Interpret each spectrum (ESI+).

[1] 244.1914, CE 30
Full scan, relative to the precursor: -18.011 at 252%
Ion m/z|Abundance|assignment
60.0779|73|
81.0700|178|C6H9+
83.0857|143|C6H11+
95.0857|152|C7H11+
97.1013|298|C7H13+
107.0859|120|C8H11+
163.1485|556|C12H19+ (CH7NO3 lost)
180.1747|145|C12H22N+ (CH2O2 + H2O lost)
181.1586|136|C12H21O+ (CH5NO2 lost)
226.1809|999|C13H24NO2+ (H2O lost)
-> Ion C13H26NO3+, likely [M+H]+ of C13H25NO3; structure open. Likely class: Fatty Acyls. (p = 0.96). Retention time: 218 s.
Possible structures for C13H25NO3 [M+H]+ (probability): 12-formamidododecanoic acid, O=CNCCCCCCCCCCCC(=O)O 0.16; N-Undecanoylglycine, CCCCCCCCCCC(=O)NCC(=O)O 0.09; 13-amino-13-oxotridecanoic acid, NC(=O)CCCCCCCCCCCC(=O)O (in silico) 0.03; other 0.72

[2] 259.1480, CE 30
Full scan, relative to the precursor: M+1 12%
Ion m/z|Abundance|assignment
86.0127|68|
86.0968|999|C5H12N+
146.1180|333|C7H16NO2+
175.0189|89|
-> Composition C12H23N2O2S+; not identified further. This ion alone may not settle the call. (p = 0.92). Retention time: 218 s.

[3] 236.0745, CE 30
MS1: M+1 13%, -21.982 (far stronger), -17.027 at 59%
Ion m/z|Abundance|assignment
95.0504|46|C6H7O+
141.0010|234|C6H5O2S+ (piece *S(=O)(=O)c1ccccc1)
218.0825|78|
219.0479|999|C12H11O2S+ (NH3 lost)
-> Diphenylsulfone, O=S(=O)(c1ccccc1)c1ccccc1; C12H10O2S, [M+NH4]+. No standard was run. Likely class: Benzene and substituted derivatives. (p = 0.95). Retention time: 219 s.
Possible structures for C12H10O2S [M+NH4]+ (probability): Diphenylsulfone, O=S(=O)(c1ccccc1)c1ccccc1 0.95; other 0.05

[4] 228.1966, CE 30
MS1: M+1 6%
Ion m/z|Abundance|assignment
55.0547|153|C4H7+
67.0544|308|C5H7+
69.0702|210|C5H9+
71.0496|54|C4H7O+
81.0701|389|C6H9+
83.0858|501|C6H11+
93.0702|87|C7H9+
95.0857|999|C7H11+
97.0652|85|C6H9O+
97.1013|367|C7H13+
105.0702|51|C8H9+
109.1014|728|C8H13+
111.0809|52|C7H11O+
119.0861|173|C9H11+
123.1172|66|C9H15+
129.0910|44|C7H13O2+ (C6H13N lost)
133.1013|232|C10H13+ (C3H13NO2 lost)
137.0962|58|
141.0008|230|
147.1171|56|C11H15+ (C2H11NO2 lost)
149.1328|80|C11H17+ (C2H9NO2 lost)
151.1489|160|C11H19+ (C2H7NO2 lost)
170.0276|86|
172.0432|98|
175.1487|841|C13H19+ (2 H2O + NH3 lost)
193.1596|382|C13H21O+ (H2O + NH3 lost)
211.1701|100|C13H23O2+ (NH3 lost)
228.1967|202|precursor
-> Composition C13H26NO2+; not identified further. Likely class: Fatty Acyls. (p = 1.00). Retention time: 219 s.

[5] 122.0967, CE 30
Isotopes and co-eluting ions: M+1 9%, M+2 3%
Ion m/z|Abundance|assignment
79.0545|11|C6H7+ (C2H5N lost)
81.0699|6|C6H9+ (C2H3N lost)
107.0733|8|C7H9N+•
122.0967|999|precursor
-> Composition C8H12N+; not identified further. Likely class: Pyridines and derivatives. (p = 1.00). Retention time: 220 s.

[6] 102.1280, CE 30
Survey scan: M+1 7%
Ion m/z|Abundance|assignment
53.9448|8|
58.0655|49|C3H8N+ (C3H8 lost)
60.0811|241|C3H10N+ (C3H6 lost)
72.0812|8|
74.0601|9|
74.0966|126|C4H12N+ (C2H4 lost)
102.1280|999|precursor
-> Composition C6H16N+; not identified further. Likely class: Organonitrogen compounds. (p = 1.00). Retention time: 221 s.

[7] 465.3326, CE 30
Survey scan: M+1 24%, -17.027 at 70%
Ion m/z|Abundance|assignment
76.0396|210|C2H6NO2+
247.2806|58|
308.0656|50|
319.2405|78|
337.2537|437|C24H33O+
355.2638|368|C24H35O2+
412.2850|215|C26H38NO3+ (2 H2O + NH3 lost)
430.2969|999|C26H40NO4+ (H2O + NH3 lost)
448.3057|303|C26H42NO5+ (NH3 lost)
-> Ion C26H45N2O5+, likely [M+NH4]+ of C26H41NO5; structure open. Likely class: Steroids and steroid derivatives. (p = 0.99). Retention time: 221 s.
Possible structures for C26H41NO5 [M+NH4]+ (probability): 7-oxo-glycolithocholate, CC(CCC(=O)NCC(=O)O)C1CCC2C3C(=O)CC4CC(O)CCC4(C)C3CCC12C 0.49; CC(CCC(=O)NCC(=O)O)C1CCC2C3CCC4CC(O)CCC4(C)C3CC(=O)C12C (in silico) 0.04; other 0.47

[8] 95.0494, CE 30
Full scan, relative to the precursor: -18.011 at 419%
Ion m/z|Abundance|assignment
52.0051|122|
53.0390|147|C4H5+ (C2H2O lost)
67.0545|581|C5H7+ (CO lost)
95.0491|999|precursor
-> Composition C6H7O+; not identified further. (p = 0.96). Retention time: 221 s.

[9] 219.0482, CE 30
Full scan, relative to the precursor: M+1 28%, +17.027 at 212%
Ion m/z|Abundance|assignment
53.0391|182|C4H5+
57.0703|34|
77.0389|41|C6H5+
79.9347|18|
89.0597|38|
95.0494|642|C6H7O+
101.1217|18|
105.0451|219|
141.0008|951|C6H5O2S+ (C6H6 lost)
197.0308|43|
219.0481|999|precursor
-> Ion C12H11O2S+, likely [M+H]+ of C12H10O2S; structure open. Likely class: Benzene and substituted derivatives. (p = 1.00). Retention time: 221 s.
Possible structures for C12H10O2S [M+H]+ (probability): Diphenylsulfone, O=S(=O)(c1ccccc1)c1ccccc1 0.45; other 0.55

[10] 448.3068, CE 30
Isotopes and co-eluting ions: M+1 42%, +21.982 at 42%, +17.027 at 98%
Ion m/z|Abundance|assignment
76.0394|393|C2H6NO2+
81.0699|62|C6H9+
95.0861|52|C7H11+
120.1076|48|
121.1021|75|C9H13+
145.1015|347|C11H13+
147.1149|48|
149.1327|85|C11H17+
159.1175|112|C12H15+
161.1317|52|
171.1171|53|C13H15+
199.1479|78|C15H19+
201.1644|53|C15H21+
211.1493|57|C16H19+
213.1652|171|C16H21+
227.1422|72|
229.1572|69|
309.2583|913|C23H33+
319.2433|376|C24H31+
337.2538|701|C24H33O+
355.2634|999|C24H35O2+ (C2H7NO3 lost)
373.2749|249|C24H37O3+ (C2H5NO2 lost)
412.2852|315|C26H38NO3+ (2 H2O lost)
430.2967|736|C26H40NO4+ (H2O lost)
448.3084|643|precursor
-> Composition C26H42NO5+; not identified further. Likely class: Steroids and steroid derivatives. (p = 1.00). Retention time: 221 s.

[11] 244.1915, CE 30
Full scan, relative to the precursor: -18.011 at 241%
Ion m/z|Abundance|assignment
69.0703|100|C5H9+
81.0703|112|C6H9+
83.0860|173|C6H11+
95.0859|86|C7H11+
97.0652|78|C6H9O+
97.1018|192|C7H13+
111.0814|78|C7H11O+
113.1457|92|
121.1019|129|C9H13+
163.1485|420|C12H19+ (CH7NO3 lost)
173.1333|90|C13H17+ (H9NO3 lost)
180.1745|94|C12H22N+ (CH2O2 + H2O lost)
181.1595|287|C12H21O+ (CH5NO2 lost)
188.9749|112|
226.1799|999|C13H24NO2+ (H2O lost)
-> Ion C13H26NO3+, likely [M+H]+ of C13H25NO3; structure open. Likely class: Fatty Acyls. (p = 0.95). Retention time: 222 s.
Possible structures for C13H25NO3 [M+H]+ (probability): 12-formamidododecanoic acid, O=CNCCCCCCCCCCCC(=O)O 0.16; N-Undecanoylglycine, CCCCCCCCCCC(=O)NCC(=O)O 0.09; 13-amino-13-oxotridecanoic acid, NC(=O)CCCCCCCCCCCC(=O)O (in silico) 0.03; other 0.72

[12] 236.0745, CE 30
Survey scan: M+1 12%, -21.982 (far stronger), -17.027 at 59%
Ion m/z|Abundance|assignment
95.0497|91|C6H7O+
141.0011|115|C6H5O2S+ (piece *S(=O)(=O)c1ccccc1)
188.0312|63|
219.0483|999|C12H11O2S+ (NH3 lost)
-> Diphenylsulfone, O=S(=O)(c1ccccc1)c1ccccc1; C12H10O2S, [M+NH4]+. No standard was run. Likely class: Benzene and substituted derivatives. (p = 0.95). Retention time: 222 s.
Possible structures for C12H10O2S [M+NH4]+ (probability): Diphenylsulfone, O=S(=O)(c1ccccc1)c1ccccc1 0.95; other 0.05

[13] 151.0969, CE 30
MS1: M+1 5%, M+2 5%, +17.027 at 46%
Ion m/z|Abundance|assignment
71.0865|23|
78.0631|21|
89.0599|999|C4H9O2+ (C2H6O2 lost)
91.0694|30|
92.0728|43|
128.9810|24|
151.0960|230|precursor
-> Ion C6H15O4+, likely [M+H]+ of C6H14O4; structure open. (p = 0.95). Retention time: 222 s.
Possible structures for C6H14O4 [M+H]+ (probability): Triethylene glycol, OCCOCCOCCO 0.46; other 0.54

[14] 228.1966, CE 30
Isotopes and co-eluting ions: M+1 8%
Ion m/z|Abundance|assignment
55.0546|181|C4H7+
67.0545|280|C5H7+
69.0702|159|C5H9+
71.0495|65|C4H7O+
81.0702|394|C6H9+
83.0857|442|C6H11+
93.0704|80|C7H9+
95.0857|999|C7H11+
97.0652|72|C6H9O+
97.1013|318|C7H13+
107.0861|54|C8H11+
109.1015|806|C8H13+
111.0805|69|C7H11O+
119.0858|149|C9H11+
121.1015|53|C9H13+
123.0801|52|C8H11O+
123.1173|92|C9H15+
129.0920|58|C7H13O2+ (C6H13N lost)
133.1018|170|C10H13+ (C3H13NO2 lost)
137.0966|92|
141.0006|230|
147.1177|61|C11H15+ (C2H11NO2 lost)
151.1481|90|C11H19+ (C2H7NO2 lost)
170.0276|70|
175.1488|761|C13H19+ (2 H2O + NH3 lost)
193.1594|396|C13H21O+ (H2O + NH3 lost)
211.1695|179|C13H23O2+ (NH3 lost)
228.1967|218|precursor
-> Composition C13H26NO2+; not identified further. Likely class: Fatty Acyls. (p = 1.00). Retention time: 223 s.

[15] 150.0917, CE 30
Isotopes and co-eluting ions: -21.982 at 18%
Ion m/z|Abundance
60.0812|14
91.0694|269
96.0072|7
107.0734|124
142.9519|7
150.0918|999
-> No annotation. Retention time: 223 s.

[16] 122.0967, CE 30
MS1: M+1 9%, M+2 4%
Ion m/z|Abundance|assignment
79.0543|12|C6H7+ (C2H5N lost)
81.0700|6|C6H9+ (C2H3N lost)
107.0735|8|C7H9N+•
122.0967|999|precursor
-> Composition C8H12N+; not identified further. (p = 1.00). Retention time: 223 s.

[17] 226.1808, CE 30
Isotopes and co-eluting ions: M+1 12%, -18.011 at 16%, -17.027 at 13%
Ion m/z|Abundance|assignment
55.0547|80|C4H7+
67.0544|326|C5H7+
69.0702|131|C5H9+
70.0654|163|C4H8N+
79.0542|98|C6H7+
81.0701|936|C6H9+
83.0855|265|C6H11+
93.0700|399|C7H9+
95.0858|922|C7H11+
97.0651|109|C6H9O+
97.1012|132|C7H13+
105.0697|121|C8H9+
107.0856|532|C8H11+
121.1011|292|C9H13+
131.0858|365|C10H11+ (C3H13NO2 lost)
135.1174|110|C10H15+ (C3H9NO2 lost)
147.1162|79|
149.1331|123|C11H17+ (C2H7NO2 lost)
163.1485|521|C12H19+ (CH5NO2 lost)
173.1328|999|C13H17+ (2 H2O + NH3 lost)
180.1755|346|C12H22N+ (CH2O2 lost)
181.0971|113|
191.1422|139|
198.1862|94|C12H24NO+ (CO lost)
199.9292|129|
209.0924|517|
209.1527|455|
226.1807|960|precursor
-> Composition C13H24NO2+; not identified further. (p = 0.99). Retention time: 223 s.

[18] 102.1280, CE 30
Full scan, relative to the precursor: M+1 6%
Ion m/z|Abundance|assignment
58.0655|63|C3H8N+ (C3H8 lost)
60.0811|65|C3H10N+ (C3H6 lost)
72.0810|24|C4H10N+ (C2H6 lost)
74.0966|164|C4H12N+ (C2H4 lost)
102.1280|999|precursor
-> Ion C6H16N+, likely [M+H]+ of C6H15N; structure open. Likely class: Organonitrogen compounds. (p = 0.97). Retention time: 224 s.
Possible structures for C6H15N [M+H]+ (probability): Dipropylamine, CCCNCCC 0.39; Triethylamine, CCN(CC)CC 0.07; other 0.54

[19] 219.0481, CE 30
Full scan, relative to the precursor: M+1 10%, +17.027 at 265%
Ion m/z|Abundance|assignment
50.9245|17|
53.0390|169|C4H5+
57.0702|20|
67.9177|18|
77.0391|30|
89.0598|41|
95.0494|712|C6H7O+
105.0450|251|
141.0009|999|C6H5O2S+ (C6H6 lost)
189.8124|19|
219.0481|987|precursor
-> Ion C12H11O2S+, likely [M+H]+ of C12H10O2S; structure open. Likely class: Benzene and substituted derivatives. (p = 1.00). Retention time: 225 s.
Possible structures for C12H10O2S [M+H]+ (probability): Diphenylsulfone, O=S(=O)(c1ccccc1)c1ccccc1 0.45; other 0.55

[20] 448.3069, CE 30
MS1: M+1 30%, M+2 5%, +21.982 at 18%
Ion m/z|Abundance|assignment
76.0395|84|C2H6NO2+
81.0701|40|
95.0858|46|C7H11+
107.0859|53|C8H11+
109.1015|43|C8H13+
119.0859|40|C9H11+
121.1014|39|
145.1016|317|C11H13+
147.1173|67|C11H15+
149.1329|142|C11H17+
159.1172|49|C12H15+
161.1327|55|C12H17+
199.1487|90|C15H19+
201.1642|69|C15H21+
213.1642|80|C16H21+
215.1802|93|C16H23+
227.1438|43|C16H19O+
227.1800|62|C17H23+
245.1539|74|C16H21O2+
255.1749|44|C18H23O+
309.2585|999|C23H33+
319.2431|119|C24H31+
337.2534|341|C24H33O+
355.2641|659|C24H35O2+ (C2H7NO3 lost)
373.2747|197|C24H37O3+ (C2H5NO2 lost)
412.2859|120|C26H38NO3+ (2 H2O lost)
430.2964|304|C26H40NO4+ (H2O lost)
448.3069|555|precursor
-> Composition C26H42NO5+; not identified further. Likely class: Steroids and steroid derivatives. (p = 1.00). Retention time: 225 s.

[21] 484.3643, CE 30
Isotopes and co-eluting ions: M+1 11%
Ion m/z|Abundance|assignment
90.1201|25|
109.1013|38|
227.1806|43|C17H23+
251.2561|29|
301.0135|30|
377.2862|36|
395.2977|50|
413.3058|999|C27H41O3+ (H9NO3 lost)
413.3658|46|
431.3165|329|C27H43O4+ (2 H2O + NH3 lost)
-> CC(CCCC(CO)C(=O)O)C1CCC2C3C(O)CC4CC(O)CCC4(C)C3CC(O)C12C or a close isomer (C27H46O6, [M+NH4]+). Likely class: Steroids and steroid derivatives. (p = 0.94). Retention time: 226 s.
Possible structures for C27H46O6 [M+NH4]+ (probability): CC(CCC(O)C(C)C(=O)O)C1CCC2C3C(O)CC4CC(O)CCC4(C)C3CC(O)C12C 0.24; CC(CCCC(CO)C(=O)O)C1CCC2C3C(O)CC4CC(O)CCC4(C)C3CC(O)C12C 0.13; CC(CC(O)CC(C)C1CCC2C3C(O)CC4CC(O)CCC4(C)C3CC(O)C12C)C(=O)O 0.04; CC(CCCC(C)C1CCC2C3C(O)CC4CC(O)C(O)CC4(C)C3CC(O)C12C)C(=O)O 0.03; other 0.56

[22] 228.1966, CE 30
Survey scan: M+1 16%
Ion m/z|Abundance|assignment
55.0547|150|C4H7+
67.0545|283|C5H7+
69.0702|184|C5H9+
71.0496|62|C4H7O+
81.0700|356|C6H9+
83.0857|433|C6H11+
93.0701|53|C7H9+
95.0858|999|C7H11+
97.0652|129|C6H9O+
97.1015|311|C7H13+
107.0859|60|C8H11+
109.1014|670|C8H13+
111.0809|69|C7H11O+
119.0861|89|C9H11+
129.0912|41|C7H13O2+ (C6H13N lost)
133.1016|165|C10H13+ (C3H13NO2 lost)
135.1169|54|C10H15+ (C3H11NO2 lost)
137.0968|59|
141.0011|228|
147.1177|59|C11H15+ (C2H11NO2 lost)
151.1489|71|C11H19+ (C2H7NO2 lost)
170.0284|66|
172.0436|66|
175.1485|680|C13H19+ (2 H2O + NH3 lost)
193.1600|421|C13H21O+ (H2O + NH3 lost)
200.1740|61|
211.1702|158|C13H23O2+ (NH3 lost)
228.1970|210|precursor
-> Composition C13H26NO2+; not identified further. Likely class: Fatty Acyls. (p = 1.00). Retention time: 226 s.

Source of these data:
Organism or sample type: Homo sapiens
MS platform: Thermo Q Exactive Plus Orbitrap
Method: HILIC, positive mode
Time: time point 9
Material: jejunum lumen supernatant
This injection: factor: Time point 9
Data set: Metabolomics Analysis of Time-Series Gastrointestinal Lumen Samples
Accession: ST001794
